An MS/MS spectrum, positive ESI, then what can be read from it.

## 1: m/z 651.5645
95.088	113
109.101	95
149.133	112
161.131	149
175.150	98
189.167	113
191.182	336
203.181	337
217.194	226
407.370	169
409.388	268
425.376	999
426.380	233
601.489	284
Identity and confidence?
Ion formula C39H75N2O5+; adduct and structure open. Another ion of the same compound would help confirm this. Retention time: 19.7 min.
Peak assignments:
- m/z 109.101 C8H13+
- m/z 149.133 C11H17+
- m/z 161.131 C12H17+
- m/z 203.181 C15H23+
- m/z 217.194 C16H25+
- m/z 425.376 C25H49N2O3+

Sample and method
Source given for the study: eudicotyledons
MS platform: Maxis II q-TOF
Preparation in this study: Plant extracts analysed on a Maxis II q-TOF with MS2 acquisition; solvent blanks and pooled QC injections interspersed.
Title: Various plant parts
Accession: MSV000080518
